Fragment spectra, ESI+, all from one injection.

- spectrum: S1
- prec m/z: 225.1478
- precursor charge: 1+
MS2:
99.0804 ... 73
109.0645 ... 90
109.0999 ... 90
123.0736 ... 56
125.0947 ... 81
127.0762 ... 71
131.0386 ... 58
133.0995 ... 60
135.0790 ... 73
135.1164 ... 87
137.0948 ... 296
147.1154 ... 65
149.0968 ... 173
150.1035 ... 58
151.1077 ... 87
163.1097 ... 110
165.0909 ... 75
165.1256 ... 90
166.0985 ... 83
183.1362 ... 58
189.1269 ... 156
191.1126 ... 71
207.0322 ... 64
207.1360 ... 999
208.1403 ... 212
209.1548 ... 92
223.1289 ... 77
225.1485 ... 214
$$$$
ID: Main product ions: 207.1360 C13H19O2+, 189.1269 C13H17O+, 149.0968 C10H13O+, 137.0948 C9H13O+. Likely formula C13H20O3 ([M+H]+, ion C13H21O3+). RT 186 s.

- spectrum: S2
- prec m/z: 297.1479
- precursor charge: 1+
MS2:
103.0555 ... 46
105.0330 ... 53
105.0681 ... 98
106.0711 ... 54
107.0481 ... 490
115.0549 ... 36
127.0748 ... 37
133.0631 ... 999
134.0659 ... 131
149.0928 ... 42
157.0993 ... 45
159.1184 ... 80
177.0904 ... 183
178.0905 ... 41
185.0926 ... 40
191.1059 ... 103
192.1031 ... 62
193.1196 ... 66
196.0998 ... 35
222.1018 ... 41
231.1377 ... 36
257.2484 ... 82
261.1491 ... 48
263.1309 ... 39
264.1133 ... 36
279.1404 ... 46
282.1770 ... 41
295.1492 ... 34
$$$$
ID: Composition C19H21O3+; not identified further. May be an in-source fragment. RT 189 s.

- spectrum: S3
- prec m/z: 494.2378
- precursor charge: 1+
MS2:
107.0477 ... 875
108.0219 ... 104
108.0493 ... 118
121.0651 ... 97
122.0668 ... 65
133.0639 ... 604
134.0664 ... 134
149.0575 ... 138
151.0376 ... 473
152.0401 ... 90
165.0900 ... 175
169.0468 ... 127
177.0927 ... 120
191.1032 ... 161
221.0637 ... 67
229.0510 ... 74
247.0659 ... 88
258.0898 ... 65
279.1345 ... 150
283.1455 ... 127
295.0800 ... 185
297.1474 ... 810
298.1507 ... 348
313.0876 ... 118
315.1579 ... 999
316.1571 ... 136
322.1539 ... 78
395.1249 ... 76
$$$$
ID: Main product ions: 315.1579 C19H23O4+, 107.0477 C7H7O+. Composition C25H36NO9+; not identified further. RT 190 s.

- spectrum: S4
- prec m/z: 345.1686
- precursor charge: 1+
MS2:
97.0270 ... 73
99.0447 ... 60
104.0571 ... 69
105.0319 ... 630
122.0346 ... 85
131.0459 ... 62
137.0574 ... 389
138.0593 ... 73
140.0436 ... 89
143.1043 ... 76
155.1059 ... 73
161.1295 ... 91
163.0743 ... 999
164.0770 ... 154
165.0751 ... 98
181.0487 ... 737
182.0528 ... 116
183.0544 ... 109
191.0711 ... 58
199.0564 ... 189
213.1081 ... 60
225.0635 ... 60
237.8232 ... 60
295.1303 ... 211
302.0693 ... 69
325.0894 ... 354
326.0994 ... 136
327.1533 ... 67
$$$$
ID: Peaks explained: 181.0487 C9H9O4+, 163.0743 C10H11O2+, 105.0319 C7H5O+. Composition C20H25O5+; not identified further. RT 192 s.
Possible structures for C20H24O5 [M+H]+ (probability): 15% 1-[1-(phenoxymethoxy)propan-2-yloxy]propan-2-yl benzoate, CC(COCOc1ccccc1)OCC(C)OC(=O)c1ccccc1; 85% something else

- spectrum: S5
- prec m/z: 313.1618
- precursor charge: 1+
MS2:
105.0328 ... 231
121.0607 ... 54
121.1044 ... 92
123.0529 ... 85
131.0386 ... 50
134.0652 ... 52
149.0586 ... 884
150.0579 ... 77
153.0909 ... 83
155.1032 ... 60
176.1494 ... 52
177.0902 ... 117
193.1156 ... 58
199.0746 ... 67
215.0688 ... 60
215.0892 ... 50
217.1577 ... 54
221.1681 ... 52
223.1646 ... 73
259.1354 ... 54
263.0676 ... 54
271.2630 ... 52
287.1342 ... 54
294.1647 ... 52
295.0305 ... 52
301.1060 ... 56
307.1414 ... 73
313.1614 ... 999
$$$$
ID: Likely formula C14H26O6 ([M+Na]+, ion C14H26NaO6+). Another ion of the same compound would help confirm this. RT 204 s.

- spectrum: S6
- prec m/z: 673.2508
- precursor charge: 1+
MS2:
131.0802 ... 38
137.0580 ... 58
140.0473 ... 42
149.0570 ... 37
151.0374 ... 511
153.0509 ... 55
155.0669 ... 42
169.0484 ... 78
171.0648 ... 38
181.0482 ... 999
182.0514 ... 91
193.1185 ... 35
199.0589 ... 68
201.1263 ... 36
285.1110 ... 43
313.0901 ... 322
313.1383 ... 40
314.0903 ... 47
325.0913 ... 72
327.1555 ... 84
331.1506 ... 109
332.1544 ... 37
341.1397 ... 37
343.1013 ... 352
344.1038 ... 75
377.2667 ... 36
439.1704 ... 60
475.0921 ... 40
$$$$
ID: Main product ions: 343.1013 C15H19O9+, 331.1506 C19H23O5+, 327.1555 C20H23O4+, 313.0901 C14H17O8+, 181.0482 C9H9O4+, 151.0374 C8H7O3+. Likely formula C34H40O14 ([M+H]+, ion C34H41O14+). RT 207 s.

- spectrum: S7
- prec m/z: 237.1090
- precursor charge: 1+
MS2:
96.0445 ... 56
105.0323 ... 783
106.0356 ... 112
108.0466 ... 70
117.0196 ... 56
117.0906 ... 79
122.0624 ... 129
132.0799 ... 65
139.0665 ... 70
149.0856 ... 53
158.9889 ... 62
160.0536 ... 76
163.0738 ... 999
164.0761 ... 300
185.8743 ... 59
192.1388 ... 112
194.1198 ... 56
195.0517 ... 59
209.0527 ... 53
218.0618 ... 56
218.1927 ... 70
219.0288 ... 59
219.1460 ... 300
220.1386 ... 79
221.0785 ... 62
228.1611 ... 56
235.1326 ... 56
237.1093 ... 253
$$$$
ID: Composition C11H18NaO4+; not identified further. Another ion of the same compound would help confirm this. RT 237 s.

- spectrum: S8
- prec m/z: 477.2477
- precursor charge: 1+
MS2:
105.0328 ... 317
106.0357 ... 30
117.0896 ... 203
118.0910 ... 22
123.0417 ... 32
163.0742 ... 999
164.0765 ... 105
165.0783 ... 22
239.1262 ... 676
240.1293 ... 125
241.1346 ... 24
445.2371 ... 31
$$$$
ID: Fragments: 239.1262 C13H19O4+, 163.0742 C10H11O2+, 105.0328 C7H5O+. Composition C26H37O8+; not identified further. RT 244 s.

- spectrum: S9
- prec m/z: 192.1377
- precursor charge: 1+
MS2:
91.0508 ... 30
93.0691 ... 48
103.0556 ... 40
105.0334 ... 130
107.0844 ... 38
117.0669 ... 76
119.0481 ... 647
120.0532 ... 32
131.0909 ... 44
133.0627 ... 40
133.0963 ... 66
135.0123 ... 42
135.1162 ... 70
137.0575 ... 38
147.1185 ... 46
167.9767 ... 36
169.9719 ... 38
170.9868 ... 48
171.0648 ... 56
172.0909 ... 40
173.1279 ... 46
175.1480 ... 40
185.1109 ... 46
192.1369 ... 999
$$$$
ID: Assigned ions: 135.1162 C10H15+, 133.0627 C9H9O+, 119.0481 C8H7O+, 107.0844 C8H11+, 105.0334 C7H5O+, 93.0691 C7H9+. Composition C12H18NO+; not identified further. RT 249 s.

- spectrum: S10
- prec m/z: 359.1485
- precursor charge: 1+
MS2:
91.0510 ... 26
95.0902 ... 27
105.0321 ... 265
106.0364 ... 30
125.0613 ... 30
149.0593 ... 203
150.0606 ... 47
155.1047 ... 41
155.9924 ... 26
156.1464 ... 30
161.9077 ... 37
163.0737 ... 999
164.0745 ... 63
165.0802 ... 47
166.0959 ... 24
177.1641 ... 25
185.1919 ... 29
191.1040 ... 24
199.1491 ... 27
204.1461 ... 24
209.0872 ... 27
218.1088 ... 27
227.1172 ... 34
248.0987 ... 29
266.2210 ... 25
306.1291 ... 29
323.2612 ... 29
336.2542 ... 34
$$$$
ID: Peaks explained: 163.0737 C10H11O2+, 149.0593 C9H9O2+, 105.0321 C7H5O+. Composition C20H23O6+; not identified further. RT 326 s.

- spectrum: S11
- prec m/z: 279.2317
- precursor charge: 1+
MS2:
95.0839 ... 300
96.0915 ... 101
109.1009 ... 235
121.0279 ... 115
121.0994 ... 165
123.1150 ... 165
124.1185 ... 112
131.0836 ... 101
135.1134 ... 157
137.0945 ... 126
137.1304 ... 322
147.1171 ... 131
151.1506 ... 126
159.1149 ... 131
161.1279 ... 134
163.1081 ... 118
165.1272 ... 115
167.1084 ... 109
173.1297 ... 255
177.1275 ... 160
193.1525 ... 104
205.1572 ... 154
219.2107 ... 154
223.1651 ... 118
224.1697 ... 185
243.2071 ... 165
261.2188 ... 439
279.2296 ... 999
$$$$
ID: Main product ions: 261.2188 C18H29O+, 137.1304 C10H17+, 123.1150 C9H15+, 121.0994 C9H13+, 109.1009 C8H13+, 95.0839 C7H11+. Composition C18H31O2+; not identified further. RT 353 s.

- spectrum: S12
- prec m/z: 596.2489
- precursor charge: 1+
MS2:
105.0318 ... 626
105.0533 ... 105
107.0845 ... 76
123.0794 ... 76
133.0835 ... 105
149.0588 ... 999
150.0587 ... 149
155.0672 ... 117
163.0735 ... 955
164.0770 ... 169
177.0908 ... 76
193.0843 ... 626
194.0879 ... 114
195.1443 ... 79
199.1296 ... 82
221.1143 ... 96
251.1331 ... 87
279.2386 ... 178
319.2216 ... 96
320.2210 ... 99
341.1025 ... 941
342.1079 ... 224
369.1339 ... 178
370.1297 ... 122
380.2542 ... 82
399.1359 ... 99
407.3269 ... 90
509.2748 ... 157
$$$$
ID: Assigned ions: 193.0843 C11H13O3+, 163.0735 C10H11O2+, 149.0588 C9H9O2+, 105.0318 C7H5O+. Composition C32H38NO10+; not identified further. RT 385 s.

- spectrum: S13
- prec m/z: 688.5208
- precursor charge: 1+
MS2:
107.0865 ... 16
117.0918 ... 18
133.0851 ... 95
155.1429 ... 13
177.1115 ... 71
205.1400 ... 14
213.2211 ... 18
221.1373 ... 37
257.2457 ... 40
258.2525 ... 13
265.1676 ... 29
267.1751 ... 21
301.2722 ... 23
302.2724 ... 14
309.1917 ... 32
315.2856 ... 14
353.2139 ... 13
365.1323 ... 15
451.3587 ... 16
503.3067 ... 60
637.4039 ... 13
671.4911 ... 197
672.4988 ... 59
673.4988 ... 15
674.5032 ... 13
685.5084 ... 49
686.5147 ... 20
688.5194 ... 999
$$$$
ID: Main product ions: 671.4911 C34H71O12+, 503.3067 C22H47O12+, 177.1115 C8H17O4+, 133.0851 C6H13O3+. Likely formula C34H70O12 ([M+NH4]+, ion C34H74NO12+). Class: Organooxygen compounds. RT 395 s.
Possible structures for C34H70O12 [M+NH4]+ (probability): 44% CCCCCCCCCCCCOCCOCCOCCOCCOCCOCCOCCOCCOCCOCCOCCO; 3% CCC(C)CCCCCCCCOCCOCCOCCOCCOCCOCCOCCOCCOCCOCCOCCO (in silico); 53% something else

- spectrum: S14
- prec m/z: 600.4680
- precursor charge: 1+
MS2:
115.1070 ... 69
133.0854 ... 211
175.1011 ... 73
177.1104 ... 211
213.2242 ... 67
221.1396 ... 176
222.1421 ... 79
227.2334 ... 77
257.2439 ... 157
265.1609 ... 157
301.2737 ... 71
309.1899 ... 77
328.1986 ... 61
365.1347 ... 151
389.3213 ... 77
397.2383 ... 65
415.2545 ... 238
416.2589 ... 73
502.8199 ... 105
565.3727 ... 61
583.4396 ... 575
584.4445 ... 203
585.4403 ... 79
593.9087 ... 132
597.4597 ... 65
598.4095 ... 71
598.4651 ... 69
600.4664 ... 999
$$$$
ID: Fragments: 583.4396 C30H63O10+, 415.2545 C18H39O10+, 177.1104 C8H17O4+, 133.0854 C6H13O3+. Composition C30H66NO10+; not identified further. Class: Organooxygen compounds. RT 398 s.

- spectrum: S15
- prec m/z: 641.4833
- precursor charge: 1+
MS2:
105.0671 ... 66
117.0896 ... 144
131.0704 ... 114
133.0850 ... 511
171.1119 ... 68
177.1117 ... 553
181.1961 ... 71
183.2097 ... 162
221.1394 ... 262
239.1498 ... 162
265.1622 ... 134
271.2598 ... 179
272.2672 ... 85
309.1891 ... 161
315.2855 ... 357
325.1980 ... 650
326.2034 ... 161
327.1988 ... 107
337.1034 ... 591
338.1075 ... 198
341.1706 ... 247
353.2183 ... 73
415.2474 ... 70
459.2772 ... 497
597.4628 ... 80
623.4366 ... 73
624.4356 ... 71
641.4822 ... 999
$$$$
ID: Fragments: 459.2772 C20H43O11+, 325.1980 C18H29O5+, 315.2855 C19H39O3+, 221.1394 C10H21O5+, 177.1117 C8H17O4+, 133.0850 C6H13O3+. Likely formula C33H68O11 ([M+H]+, ion C33H69O11+). RT 404 s.
Possible structures for C33H68O11 [M+H]+ (probability): 23% C13-Alcohol-10-ethoxylate, CCCCCCCCCCCCCOCCOCCOCCOCCOCCOCCOCCOCCOCCOCCO; 7% CC(C)CCCCCCCCCCOCCOCCOCCOCCOCCOCCOCCOCCOCCOCCO; 70% something else

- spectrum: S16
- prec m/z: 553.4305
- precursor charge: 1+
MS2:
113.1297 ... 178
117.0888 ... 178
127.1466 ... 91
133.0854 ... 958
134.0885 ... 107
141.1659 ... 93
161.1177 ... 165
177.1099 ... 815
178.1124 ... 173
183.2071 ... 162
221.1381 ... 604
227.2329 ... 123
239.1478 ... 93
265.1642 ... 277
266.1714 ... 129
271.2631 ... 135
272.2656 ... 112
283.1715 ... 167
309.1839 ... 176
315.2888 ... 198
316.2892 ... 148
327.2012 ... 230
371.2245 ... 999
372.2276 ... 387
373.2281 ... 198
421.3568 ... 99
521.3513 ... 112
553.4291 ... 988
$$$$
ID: Fragments: 371.2245 C16H35O9+, 133.0854 C6H13O3+. Likely formula C29H60O9 ([M+H]+, ion C29H61O9+). Class: Organooxygen compounds. RT 405 s.
Possible structures for C29H60O9 [M+H]+ (probability): 36% CCCCCCCCCCCCCOCCOCCOCCOCCOCCOCCOCCOCCO; 5% CC(C)CCCCCCCCCCOCCOCCOCCOCCOCCOCCOCCOCCO; 59% something else

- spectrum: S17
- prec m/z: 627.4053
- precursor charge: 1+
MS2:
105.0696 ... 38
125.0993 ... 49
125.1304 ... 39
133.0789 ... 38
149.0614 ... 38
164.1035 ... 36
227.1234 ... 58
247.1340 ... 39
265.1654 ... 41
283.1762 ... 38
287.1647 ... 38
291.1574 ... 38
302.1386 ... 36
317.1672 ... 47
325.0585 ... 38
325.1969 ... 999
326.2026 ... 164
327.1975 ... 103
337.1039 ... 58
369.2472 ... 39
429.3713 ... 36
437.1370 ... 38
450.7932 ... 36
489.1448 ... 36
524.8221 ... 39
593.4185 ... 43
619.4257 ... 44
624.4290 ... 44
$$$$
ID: Likely formula C16H30O5 ([2M+Na]+, ion C32H60NaO10+). Class: Fatty Acyls. Another ion of the same compound would help confirm this. RT 405 s.

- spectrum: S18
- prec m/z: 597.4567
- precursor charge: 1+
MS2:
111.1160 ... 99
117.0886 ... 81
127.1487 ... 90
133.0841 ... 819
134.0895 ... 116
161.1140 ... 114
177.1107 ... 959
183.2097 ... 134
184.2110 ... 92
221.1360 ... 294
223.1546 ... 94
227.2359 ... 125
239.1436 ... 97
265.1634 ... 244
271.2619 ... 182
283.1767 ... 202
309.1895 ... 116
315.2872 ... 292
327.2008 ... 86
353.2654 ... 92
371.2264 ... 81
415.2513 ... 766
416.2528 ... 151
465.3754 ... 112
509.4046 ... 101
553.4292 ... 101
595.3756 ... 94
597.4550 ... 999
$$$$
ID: Likely formula C31H64O10 ([M+H]+, ion C31H65O10+). Class: Organooxygen compounds. RT 405 s.
Possible structures for C31H64O10 [M+H]+ (probability): 16% CCCCCCCCCCCCCOCCOCCOCCOCCOCCOCCOCCOCCOCCO; 5% CC(C)CCCCCCCCCCOCCOCCOCCOCCOCCOCCOCCOCCOCCO; 79% something else

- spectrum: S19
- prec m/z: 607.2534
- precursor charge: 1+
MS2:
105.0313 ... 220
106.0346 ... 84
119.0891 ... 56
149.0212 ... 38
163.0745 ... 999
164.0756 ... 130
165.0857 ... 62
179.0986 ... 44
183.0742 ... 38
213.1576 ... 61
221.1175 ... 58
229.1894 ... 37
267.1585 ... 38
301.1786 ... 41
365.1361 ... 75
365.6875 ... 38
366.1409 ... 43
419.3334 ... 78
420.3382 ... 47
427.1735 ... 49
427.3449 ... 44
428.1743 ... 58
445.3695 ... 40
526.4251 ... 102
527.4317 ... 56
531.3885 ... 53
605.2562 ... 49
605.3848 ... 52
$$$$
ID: Composition C34H39O10+; not identified further. Another ion of the same compound would help confirm this. RT 419 s.

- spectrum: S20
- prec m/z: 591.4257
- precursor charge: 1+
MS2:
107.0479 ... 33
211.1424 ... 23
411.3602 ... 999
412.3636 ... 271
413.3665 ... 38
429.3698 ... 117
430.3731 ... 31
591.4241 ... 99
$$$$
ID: Peaks explained: 429.3698 C29H49O2+, 411.3602 C29H47O+. Likely formula C35H58O7 ([M+H]+, ion C35H59O7+). RT 434 s.
Possible structures for C35H58O7 [M+H]+ (probability): 47% CCC(CCC(C)C1CCC2C3C(=O)C=C4CC(OC5OC(CO)C(O)C(O)C5O)CCC4(C)C3CCC12C)C(C)C; 53% something else

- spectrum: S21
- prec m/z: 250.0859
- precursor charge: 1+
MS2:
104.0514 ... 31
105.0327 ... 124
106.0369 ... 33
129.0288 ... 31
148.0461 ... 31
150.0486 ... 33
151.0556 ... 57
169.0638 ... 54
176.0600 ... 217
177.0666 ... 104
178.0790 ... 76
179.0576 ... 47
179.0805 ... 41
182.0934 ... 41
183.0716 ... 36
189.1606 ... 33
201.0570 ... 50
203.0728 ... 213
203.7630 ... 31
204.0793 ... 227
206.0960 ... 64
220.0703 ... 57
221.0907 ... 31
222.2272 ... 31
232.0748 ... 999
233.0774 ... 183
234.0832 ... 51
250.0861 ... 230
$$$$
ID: Peaks explained: 232.0748 C16H10NO+, 206.0960 C15H12N+, 204.0793 C15H10N+, 105.0327 C7H5O+. Likely formula C16H11NO2 ([M+H]+, ion C16H12NO2+). RT 440 s.
Possible structures for C16H11NO2 [M+H]+ (probability): 15% 2-Cyano-3,3-diphenylacrylic acid, N#CC(C(=O)O)=C(c1ccccc1)c1ccccc1; 8% O=C1C(=CNc2ccccc2)C(=O)c2ccccc21 (in silico); 77% something else

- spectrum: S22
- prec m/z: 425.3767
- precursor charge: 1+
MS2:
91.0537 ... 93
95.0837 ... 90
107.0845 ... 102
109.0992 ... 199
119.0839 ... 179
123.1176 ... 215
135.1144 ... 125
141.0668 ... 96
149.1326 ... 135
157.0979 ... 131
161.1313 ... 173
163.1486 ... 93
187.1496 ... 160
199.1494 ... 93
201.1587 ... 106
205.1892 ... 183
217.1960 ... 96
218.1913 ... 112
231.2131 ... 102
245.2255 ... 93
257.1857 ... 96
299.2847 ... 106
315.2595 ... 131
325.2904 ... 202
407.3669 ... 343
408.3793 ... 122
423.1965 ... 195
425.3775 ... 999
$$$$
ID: Main product ions: 407.3669 C30H47+, 123.1176 C9H15+. Composition C30H49O+; not identified further. RT 474 s.
Possible structures (probability): 4% Protopanaxadiol, CC(C)=CCCC(C)(O)C1CCC2(C)C1C(O)CC1C3(C)CCC(O)C(C)(C)C3CCC12C as [M+H-2H2O]+; 4% CC(C)=CCCC(C)C1CCC2(C)C3=CC=C4C(C)(C)C(O)CCC4(C)C3CCC12C as [M+H]+; 3% CC(C)=CCCC(C)C1CCC2(C)C3CCC4C(=CCC(O)C4(C)C)CC3=CCC12C as [M+H]+; 89% something else

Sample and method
Source: Homo sapiens
Acquired on: maXis
Preparation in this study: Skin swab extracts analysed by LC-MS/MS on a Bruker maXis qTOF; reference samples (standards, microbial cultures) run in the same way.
Material: skin swab
Title: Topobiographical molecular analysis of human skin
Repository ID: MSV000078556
